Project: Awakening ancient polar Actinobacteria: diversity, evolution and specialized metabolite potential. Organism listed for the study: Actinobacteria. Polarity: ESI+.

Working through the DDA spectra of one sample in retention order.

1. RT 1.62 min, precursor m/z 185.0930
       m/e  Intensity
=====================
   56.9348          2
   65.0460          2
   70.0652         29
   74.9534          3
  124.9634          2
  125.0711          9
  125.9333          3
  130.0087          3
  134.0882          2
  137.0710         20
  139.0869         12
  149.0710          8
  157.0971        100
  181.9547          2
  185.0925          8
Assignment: Likely formula C8H12N2O3 ([M+H]+, ion C8H13N2O3+).
Peak formulas, by exact mass: 70.0652 C4H8N+; 125.0711 C6H9N2O+ (loss of C2H4O2); 137.0710 C7H9N2O+ (loss of CH4O2); 139.0869 C7H11N2O+ (loss of CH2O2); 149.0710 C8H9N2O+ (loss of 2 H2O); 157.0971 C7H13N2O2+ (loss of CO); 185.0925 C8H13N2O3+ (precursor)
Candidates for C8H12N2O3 [M+H]+, with the chance of each: O=C1NC(CO)C(=O)N2CCCC12 (0.38); O=C1C(CO)NC(=O)N2CCCC12 (0.04); S,R,R-cyclo(Ala, OHPro), CC1N=C(O)C2CC(O)CN2C1=O (0.03); none of these (0.55)

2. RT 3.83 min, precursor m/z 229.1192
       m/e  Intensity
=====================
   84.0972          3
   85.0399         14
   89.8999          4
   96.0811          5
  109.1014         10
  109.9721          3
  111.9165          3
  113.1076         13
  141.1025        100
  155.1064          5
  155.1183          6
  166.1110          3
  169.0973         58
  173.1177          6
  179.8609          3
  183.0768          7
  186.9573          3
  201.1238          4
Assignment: Likely formula C10H16N2O4 ([M+H]+, ion C10H17N2O4+). Likely class: Carboxylic acids and derivatives.
Peak formulas, by exact mass: 85.0399 C3H5N2O+; 96.0811 C6H10N+; 109.1014 C8H13+; 113.1076 C6H13N2+; 141.1025 C7H13N2O+ (loss of C3H4O3); 155.1064 C9H15O2+ (loss of CH2N2O2); 155.1183 C8H15N2O+ (loss of C2H2O3); 169.0973 C8H13N2O2+ (loss of C2H4O2); 173.1177 C9H17O3+ (loss of CN2O); 183.0768 C8H11N2O3+ (loss of C2H6O); 201.1238 C9H17N2O3+ (loss of CO)
Candidates for C10H16N2O4 [M+H]+, with the chance of each: CC(C)CC1NC(=O)C(CC(=O)O)NC1=O (0.31); none of these (0.69)

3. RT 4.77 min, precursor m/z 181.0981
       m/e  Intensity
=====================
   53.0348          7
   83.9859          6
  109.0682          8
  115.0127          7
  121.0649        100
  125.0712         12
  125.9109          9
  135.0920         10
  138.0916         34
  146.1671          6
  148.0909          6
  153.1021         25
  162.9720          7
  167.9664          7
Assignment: Ion formula C9H13N2O2+; adduct and structure open.
Peak formulas, by exact mass: 121.0649 C8H9O+ (loss of CH4N2O); 125.0712 C6H9N2O+ (loss of C3H4O); 135.0920 C8H11N2+ (loss of CH2O2); 138.0916 C8H12NO+ (loss of HNCO); 153.1021 C8H13N2O+ (loss of CO)

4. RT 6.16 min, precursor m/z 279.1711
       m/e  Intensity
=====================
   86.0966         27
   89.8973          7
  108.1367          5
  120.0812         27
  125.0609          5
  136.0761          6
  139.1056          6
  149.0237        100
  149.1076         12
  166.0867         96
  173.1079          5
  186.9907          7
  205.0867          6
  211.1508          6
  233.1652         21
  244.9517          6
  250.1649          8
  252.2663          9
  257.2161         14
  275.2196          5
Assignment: Likely formula C15H22N2O3 ([M+H]+, ion C15H23N2O3+). Likely class: Carboxylic acids and derivatives.
Peak formulas, by exact mass: 86.0966 C5H12N+; 120.0812 C8H10N+; 125.0609 C7H9O2+; 136.0761 C8H10NO+; 149.0237 C8H5O3+; 149.1076 C9H13N2+; 166.0867 C9H12NO2+; 173.1079 C11H13N2+; 205.0867 C12H13O3+ (loss of C3H10N2); 233.1652 C14H21N2O+ (loss of CH2O2)
Candidates for C15H22N2O3 [M+H]+, with the chance of each: H-Leu-Phe-OH, CC(C)CC(N)C(=O)NC(Cc1ccccc1)C(=O)O (0.18); H-Ile-Phe, CCC(C)C(N)C(=O)NC(Cc1ccccc1)C(=O)O (0.12); none of these (0.70)

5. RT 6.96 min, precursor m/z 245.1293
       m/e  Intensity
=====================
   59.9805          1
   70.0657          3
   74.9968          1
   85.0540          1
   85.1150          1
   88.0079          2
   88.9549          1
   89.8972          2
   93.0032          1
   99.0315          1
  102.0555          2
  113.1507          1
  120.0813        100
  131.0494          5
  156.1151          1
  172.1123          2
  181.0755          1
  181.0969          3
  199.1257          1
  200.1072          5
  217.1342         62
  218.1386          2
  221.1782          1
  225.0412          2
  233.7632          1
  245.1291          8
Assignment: Ion formula C14H17N2O2+; adduct and structure open. Likely class: Carboxylic acids and derivatives.
Peak formulas, by exact mass: 120.0813 C8H10N+; 131.0494 C9H7O+; 200.1072 C13H14NO+ (loss of CH3NO); 217.1342 C13H17N2O+ (loss of CO); 245.1291 C14H17N2O2+ (precursor)

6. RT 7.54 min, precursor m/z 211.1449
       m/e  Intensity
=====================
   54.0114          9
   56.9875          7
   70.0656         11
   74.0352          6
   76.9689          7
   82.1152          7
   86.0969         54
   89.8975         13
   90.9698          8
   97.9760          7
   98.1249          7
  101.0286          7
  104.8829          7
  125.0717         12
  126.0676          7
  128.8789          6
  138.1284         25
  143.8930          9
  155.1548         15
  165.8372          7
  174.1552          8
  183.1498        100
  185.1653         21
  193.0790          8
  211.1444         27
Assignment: Ion formula C11H19N2O2+; adduct and structure open. Likely class: Carboxylic acids and derivatives.
Peak formulas, by exact mass: 70.0656 C4H8N+; 86.0969 C5H12N+; 125.0717 C6H9N2O+ (loss of C5H10O); 138.1284 C9H16N+ (loss of C2H3NO2); 155.1548 C9H19N2+ (loss of C2O2); 183.1498 C10H19N2O+ (loss of CO); 211.1444 C11H19N2O2+ (precursor)
Candidates for C11H18N2O2 [M+H]+, with the chance of each: Cyclo(proline-leucine), CC(C)CC1NC(=O)C2CCCN2C1=O (0.23); none of these (0.77)

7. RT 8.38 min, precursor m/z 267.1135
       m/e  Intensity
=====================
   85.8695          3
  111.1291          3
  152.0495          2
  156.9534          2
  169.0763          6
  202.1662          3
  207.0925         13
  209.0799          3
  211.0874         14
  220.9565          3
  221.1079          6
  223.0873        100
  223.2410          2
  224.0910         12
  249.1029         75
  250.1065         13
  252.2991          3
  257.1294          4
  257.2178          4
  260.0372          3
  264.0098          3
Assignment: Likely formula C16H14N2O2 ([M+H]+, ion C16H15N2O2+).
Peak formulas, by exact mass: 169.0763 C11H9N2+ (loss of C5H6O2); 207.0925 C14H11N2+ (loss of C2H4O2); 211.0874 C13H11N2O+ (loss of C3H4O); 221.1079 C15H13N2+ (loss of CH2O2); 223.0873 C14H11N2O+ (loss of C2H4O); 249.1029 C16H13N2O+ (loss of H2O)
Candidates for C16H14N2O2 [M+H]+, with the chance of each: O=CCCCC(=O)c1nccc2c1[nH]c1ccccc12 (in silico) (0.11); CC(=O)CCC(=O)c1nccc2c1[nH]c1ccccc12 (in silico) (0.05); none of these (0.84)

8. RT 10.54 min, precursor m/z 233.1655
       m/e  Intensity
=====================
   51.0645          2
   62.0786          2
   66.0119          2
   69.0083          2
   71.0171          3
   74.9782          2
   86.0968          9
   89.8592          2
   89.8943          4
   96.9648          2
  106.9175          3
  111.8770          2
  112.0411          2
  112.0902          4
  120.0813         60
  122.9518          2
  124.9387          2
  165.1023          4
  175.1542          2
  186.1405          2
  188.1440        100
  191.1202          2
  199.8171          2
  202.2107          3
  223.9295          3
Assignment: Ion formula C14H21N2O+; adduct and structure open. Likely class: Carboxylic acids and derivatives.
Peak formulas, by exact mass: 86.0968 C5H12N+; 120.0813 C8H10N+; 188.1440 C13H18N+ (loss of CH3NO)

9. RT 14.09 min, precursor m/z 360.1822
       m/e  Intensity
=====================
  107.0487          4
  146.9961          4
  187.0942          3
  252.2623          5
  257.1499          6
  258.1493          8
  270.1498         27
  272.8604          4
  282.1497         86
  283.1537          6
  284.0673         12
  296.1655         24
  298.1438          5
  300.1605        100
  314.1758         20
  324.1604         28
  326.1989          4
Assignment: Likely formula C20H25NO5 ([M+H]+, ion C20H26NO5+).
Peak formulas, by exact mass: 258.1493 C16H20NO2+; 270.1498 C17H20NO2+ (loss of C3H6O3); 282.1497 C18H20NO2+ (loss of C2H6O3); 296.1655 C19H22NO2+ (loss of CH2O2 + H2O); 298.1438 C18H20NO3+ (loss of C2H6O2); 300.1605 C18H22NO3+ (loss of C2H4O2); 314.1758 C19H24NO3+ (loss of CH2O2); 324.1604 C20H22NO3+ (loss of 2 H2O)

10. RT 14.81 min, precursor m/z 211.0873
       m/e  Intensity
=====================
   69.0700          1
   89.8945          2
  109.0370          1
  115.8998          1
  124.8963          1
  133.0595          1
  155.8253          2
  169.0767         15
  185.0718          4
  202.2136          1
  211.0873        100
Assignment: Likely formula C13H10N2O ([M+H]+, ion C13H11N2O+).
Peak formulas, by exact mass: 169.0767 C11H9N2+ (loss of C2H2O); 185.0718 C11H9N2O+ (loss of C2H2); 211.0873 C13H11N2O+ (precursor)
Candidates for C13H10N2O [M+H]+, with the chance of each: 1-acetyl beta carboline, CC(=O)c1nccc2c1[nH]c1ccccc12 (0.20); 1-(9H-pyrido[3,4-b]indol-3-yl)ethanone, CC(=O)c1cc2c(cn1)[nH]c1ccccc12 (0.07); none of these (0.73)

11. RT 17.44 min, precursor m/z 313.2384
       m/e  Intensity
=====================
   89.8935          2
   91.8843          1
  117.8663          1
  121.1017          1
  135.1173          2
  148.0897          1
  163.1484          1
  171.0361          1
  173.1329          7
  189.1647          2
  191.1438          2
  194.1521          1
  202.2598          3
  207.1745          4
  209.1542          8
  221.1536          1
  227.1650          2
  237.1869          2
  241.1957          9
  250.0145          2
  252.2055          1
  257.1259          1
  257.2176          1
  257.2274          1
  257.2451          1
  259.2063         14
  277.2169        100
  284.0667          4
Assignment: Likely formula C18H32O4 ([M+H]+, ion C18H33O4+).
Peak formulas, by exact mass: 209.1542 C13H21O2+; 241.1957 C18H25+ (loss of H8O4); 259.2063 C18H27O+ (loss of 3 H2O); 277.2169 C18H29O2+ (loss of 2 H2O)

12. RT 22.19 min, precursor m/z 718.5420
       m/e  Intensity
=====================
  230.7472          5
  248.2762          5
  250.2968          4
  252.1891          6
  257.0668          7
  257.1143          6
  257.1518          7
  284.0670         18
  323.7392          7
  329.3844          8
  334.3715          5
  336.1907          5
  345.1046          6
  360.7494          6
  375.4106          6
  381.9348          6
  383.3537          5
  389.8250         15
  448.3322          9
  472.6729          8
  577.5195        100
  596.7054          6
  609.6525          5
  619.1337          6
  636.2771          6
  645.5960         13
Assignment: Lipid: PE 34:1 (C39H76NO8P, [M+H]+).
Peak formulas, by exact mass: 257.1143 C9H22O6P+; 257.1518 C10H26O5P+; 383.3537 C24H47O3+; 577.5195 C37H69O4+

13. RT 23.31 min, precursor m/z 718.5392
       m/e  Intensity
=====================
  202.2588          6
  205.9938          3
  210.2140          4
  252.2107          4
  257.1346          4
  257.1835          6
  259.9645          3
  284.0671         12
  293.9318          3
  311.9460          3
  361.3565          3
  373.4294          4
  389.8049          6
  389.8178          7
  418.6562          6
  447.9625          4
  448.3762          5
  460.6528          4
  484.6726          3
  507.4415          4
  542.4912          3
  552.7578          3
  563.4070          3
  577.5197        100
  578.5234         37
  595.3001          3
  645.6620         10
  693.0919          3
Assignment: Fragments are those of a phosphatidylethanolamine. Mass fits PE 34:1, C39H76NO8P, as [M+H]+. Sum composition; the individual chains are not resolved.
Peak formulas, by exact mass: 577.5197 C37H69O4+

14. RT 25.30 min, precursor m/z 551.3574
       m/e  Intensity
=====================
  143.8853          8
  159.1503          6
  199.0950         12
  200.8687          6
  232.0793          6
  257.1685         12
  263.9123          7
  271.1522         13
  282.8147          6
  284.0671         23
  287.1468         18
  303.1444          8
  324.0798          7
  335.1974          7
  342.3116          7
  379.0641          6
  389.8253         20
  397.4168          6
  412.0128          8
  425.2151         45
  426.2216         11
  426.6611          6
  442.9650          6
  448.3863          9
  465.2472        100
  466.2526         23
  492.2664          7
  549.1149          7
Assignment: Likely formula C29H52O8 ([M+Na]+, ion C29H52NaO8+). Likely class: Benzene and substituted derivatives.
Peak formulas, by exact mass: 199.0950 C8H16NaO4+; 271.1522 C12H24NaO5+; 287.1468 C12H24NaO6+; 303.1444 C14H23O7+; 425.2151 C20H34NaO8+; 465.2472 C23H38NaO8+ (loss of C6H14)
Candidates for C29H52O8 [M+Na]+, with the chance of each: CCCCCCC(C)(C)c1ccc(OCCOCCOCCOCCOCCOCCOCCO)cc1 (0.30); CCC(C)(C)CC(C)(C)c1ccc(OCCOCCOCCOCCOCCOCCOCCO)cc1 (in silico) (0.06); none of these (0.64)

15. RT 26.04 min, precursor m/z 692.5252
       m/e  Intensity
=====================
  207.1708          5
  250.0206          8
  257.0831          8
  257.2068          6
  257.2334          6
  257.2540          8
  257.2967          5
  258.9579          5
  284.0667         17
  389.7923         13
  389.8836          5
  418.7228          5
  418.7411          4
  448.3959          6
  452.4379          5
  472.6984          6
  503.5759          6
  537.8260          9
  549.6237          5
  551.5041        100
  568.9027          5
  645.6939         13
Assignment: phosphatidylethanolamine; PE 32:0; C37H74NO8P; [M+H]+.
Peak formulas, by exact mass: 551.5041 C35H67O4+

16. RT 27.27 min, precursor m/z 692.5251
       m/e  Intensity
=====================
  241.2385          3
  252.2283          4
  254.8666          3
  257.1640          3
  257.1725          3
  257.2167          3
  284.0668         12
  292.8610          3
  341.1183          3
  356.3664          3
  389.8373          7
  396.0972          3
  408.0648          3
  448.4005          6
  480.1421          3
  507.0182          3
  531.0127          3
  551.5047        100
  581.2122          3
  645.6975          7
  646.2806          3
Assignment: Level 3: PE 32:0 | C37H74NO8P | [M+H]+. Sum composition; the individual chains are not resolved.
Peak formulas, by exact mass: 448.4005 C25H54NO5+; 551.5047 C35H67O4+
